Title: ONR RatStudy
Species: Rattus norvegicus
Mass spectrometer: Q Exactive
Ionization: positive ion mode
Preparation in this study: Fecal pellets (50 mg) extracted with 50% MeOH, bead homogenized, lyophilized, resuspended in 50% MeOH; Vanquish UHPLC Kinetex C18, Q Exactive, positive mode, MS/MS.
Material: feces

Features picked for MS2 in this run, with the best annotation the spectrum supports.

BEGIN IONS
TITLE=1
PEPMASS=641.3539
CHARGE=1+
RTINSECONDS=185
83.086 5 C6H11+
108.081 18 C7H10N+
126.091 19 C7H12NO+
150.091 37 C9H12NO+
168.102 73 C9H14NO2+
169.105 6
178.086 38 C10H12NO2+
196.097 24 C10H14NO3+
275.175 33 C16H23N2O2+
293.185 12 C16H25N2O3+
303.169 51 C17H23N2O3+
304.173 9
321.180 100 C17H25N2O4+
322.184 17
END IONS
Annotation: The ion is C34H49N4O8+. Another ion of the same compound would help confirm this. Confidence 0.91.

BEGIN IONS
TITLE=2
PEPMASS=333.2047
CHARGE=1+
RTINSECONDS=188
81.070 60 C6H9+
95.085 88 C7H11+
107.085 82 C8H11+
109.101 63 C8H13+
119.086 60 C9H11+
121.101 66
133.101 57
149.096 66 C10H13O+ (loss of C10H16O3)
209.117 56
269.190 100 C19H25O+ (loss of CH2O2 + H2O)
287.200 93 C19H27O2+ (loss of CH2O2)
315.196 73 C20H27O3+ (loss of H2O)
315.232 83
333.206 96 C20H29O4+ precursor
END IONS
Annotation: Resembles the [M+H-H2O]+ spectrum of a known compound (C=C1CCC2C(C)(C(=O)O)CCCC2(C)C1CCC(=CCO)CO, m/z 319.2268); the precursor differs by +O -H2. That gives C20H29O4+. The link is tentative.

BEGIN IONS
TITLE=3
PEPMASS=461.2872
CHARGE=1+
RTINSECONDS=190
81.070 41 C6H9+
95.086 44 C7H11+
107.086 39 C8H11+
109.101 47 C8H13+
119.086 31 C9H11+
121.101 29
133.101 28
145.101 28 C11H13+
159.117 31 C12H15+
180.102 41
379.263 69 C26H35O2+ (loss of CH6O4)
425.266 100 C27H37O4+ (loss of 2 H2O)
426.269 38
443.277 79 C27H39O5+ (loss of H2O)
END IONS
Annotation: The ion is C27H41O6+. Confidence 0.98.
Structure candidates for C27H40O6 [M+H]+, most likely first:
- Lucidenic acid N, CC(CCC(=O)O)C1CC(=O)C2(C)C3=C(C(=O)CC12C)C1(C)CCC(O)C(C)(C)C1CC3O: 0.13
- not listed: 0.87

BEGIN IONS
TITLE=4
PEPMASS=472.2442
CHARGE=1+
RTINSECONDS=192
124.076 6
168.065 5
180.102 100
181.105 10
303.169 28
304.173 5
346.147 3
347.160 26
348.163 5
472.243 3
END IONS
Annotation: No annotation.

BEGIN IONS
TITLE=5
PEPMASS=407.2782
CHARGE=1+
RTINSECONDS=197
81.070 33 C6H9+
95.085 34 C7H11+
105.070 37 C8H9+
107.085 36 C8H11+
133.101 54
157.101 31 C12H13+
159.117 54 C12H15+
167.107 52 C10H15O2+
169.086 34 C9H13O3+
179.107 100 C11H15O2+
201.164 36 C15H21+
353.248 89 C24H33O2+ (loss of 3 H2O)
371.258 57 C24H35O3+ (loss of 2 H2O)
389.268 81 C24H37O4+ (loss of H2O)
END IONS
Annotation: C24H39O5+; most likely C24H38O5 as [M+H]+. No structure assigned. Confidence 0.98.

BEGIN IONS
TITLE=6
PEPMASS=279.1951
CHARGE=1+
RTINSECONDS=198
81.070 16 C6H9+ (loss of C11H18O3)
83.086 8 C6H11+ (loss of C11H16O3)
107.085 8 C8H11+ (loss of C9H16O3)
121.101 8
133.101 17
159.117 32 C12H15+ (loss of C5H12O3)
179.107 11 C11H15O2+ (loss of C6H12O)
215.180 100 C16H23+ (loss of CH2O2 + H2O)
216.183 20
233.190 15 C16H25O+ (loss of CH2O2)
243.174 16 C17H23O+ (loss of 2 H2O)
261.185 43 C17H25O2+ (loss of H2O)
262.188 10
279.195 7 C17H27O3+ precursor
END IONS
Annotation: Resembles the [M+H-H2O]+ spectrum of 12,15-dihydroxy-7-methyl-8-oxabicyclo[11.3.0]hexadeca-2,10-dien-9-one (CC1CCCC=CC2CC(O)CC2C(O)C=CC(=O)O1, m/z 263.1642); the precursor differs by +CH4. Ion formula C17H27O3+. The link is tentative.

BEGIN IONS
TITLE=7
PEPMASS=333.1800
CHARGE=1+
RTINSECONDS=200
120.081 7 C8H10N+
147.080 7 C10H11O+ (loss of C8H14N2O3)
162.091 5 C10H12NO+ (loss of C8H13NO3)
243.150 5 C15H19N2O+ (loss of C3H6O3)
245.129 8 C14H17N2O2+ (loss of C4H8O2)
257.165 100 C16H21N2O+ (loss of C2H4O3)
258.168 19
260.151 6
269.190 10
287.199 8
301.154 29 C17H21N2O3+ (loss of CH4O)
302.160 15
315.196 14
333.176 47
END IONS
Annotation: C18H25N2O4+; most likely C18H24N2O4 as [M+H]+. No structure assigned. Confidence 0.94.

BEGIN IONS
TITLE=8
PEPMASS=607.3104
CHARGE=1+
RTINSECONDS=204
140.068 6
166.086 8 C9H12NO2+
180.102 12 C10H14NO2+
257.128 5 C15H17N2O2+
287.138 10 C16H19N2O3+
301.154 100 C17H21N2O3+
302.157 19
315.134 9 C17H19N2O4+
316.136 5
317.149 8 C17H21N2O4+
359.158 5
400.223 7 C22H30N3O4+
482.228 6 C26H32N3O6+ (loss of C7H11NO)
607.315 5 C33H43N4O7+ precursor
END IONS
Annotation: C33H43N4O7+; most likely C33H42N4O7 as [M+H]+. No structure assigned. Confidence 0.94.

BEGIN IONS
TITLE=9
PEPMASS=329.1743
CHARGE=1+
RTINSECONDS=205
81.070 14 C6H9+
95.086 13 C7H11+
107.086 12 C8H11+
131.086 25 C10H11+ (loss of C10H14O4)
143.085 18 C11H11+ (loss of C9H14O4)
189.091 37 C12H13O2+ (loss of C8H12O2)
201.091 100 C13H13O2+ (loss of C7H12O2)
202.095 13
227.107 16 C15H15O2+ (loss of C5H10O2)
237.164 44 C18H21+ (loss of C2H4O4)
254.198 41
283.169 99 C19H23O2+ (loss of CH2O2)
284.172 23
329.174 52 C20H25O4+ precursor
END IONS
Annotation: The ion is C20H25O4+. Confidence 0.96.

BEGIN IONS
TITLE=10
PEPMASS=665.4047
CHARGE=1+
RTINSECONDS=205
145.101 11 C11H13+
175.112 27 C12H15O+
180.102 4
251.179 22 C19H23+
252.183 4
253.195 4 C19H25+
269.190 100 C19H25O+
270.193 18
271.205 6 C19H27O+
297.184 19 C20H25O2+
298.188 4
315.196 34 C20H27O3+
316.199 7
333.207 4 C20H29O4+
END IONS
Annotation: The ion is C40H57O8+. Confidence 0.94.

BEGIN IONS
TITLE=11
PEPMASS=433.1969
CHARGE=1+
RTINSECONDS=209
81.070 17 C6H9+
95.086 18 C7H11+
101.023 17 C4H5O3+
109.101 21 C8H13+
138.091 15 C8H12NO+
159.117 15 C12H15+
166.086 64 C9H12NO2+
206.081 20 C11H12NO3+
220.097 20 C12H14NO3+
248.091 22 C13H14NO4+ (loss of C9H15NO3)
266.102 100 C13H16NO5+ (loss of C9H13NO2)
290.102 17 C15H16NO5+ (loss of C7H13NO2)
294.096 62 C14H16NO6+ (loss of C8H13NO)
433.195 31 C22H29N2O7+ precursor
END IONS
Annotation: The ion is C22H29N2O7+. Confidence 0.92.

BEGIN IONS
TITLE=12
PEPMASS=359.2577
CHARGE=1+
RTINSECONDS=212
81.070 21 C6H9+
95.085 21 C7H11+
107.085 21 C8H11+
121.101 23
133.101 21
137.060 31
147.117 24 C11H15+
159.117 41 C12H15+
161.133 26 C12H17+ (loss of C11H18O3)
319.188 21
323.237 21 C23H31O+ (loss of 2 H2O)
341.247 100 C23H33O2+ (loss of H2O)
342.251 28
359.258 23 C23H35O3+ precursor
END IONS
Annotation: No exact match. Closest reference: Muricholic acid, CC(CCC(=O)O)C1CCC2C3C(O)C(O)C4CC(O)CCC4(C)C3CCC12C ([M+H-2H2O]+ 373.2737), shifted by -14.0157 (-CH2). That gives C23H35O3+. The link is tentative.
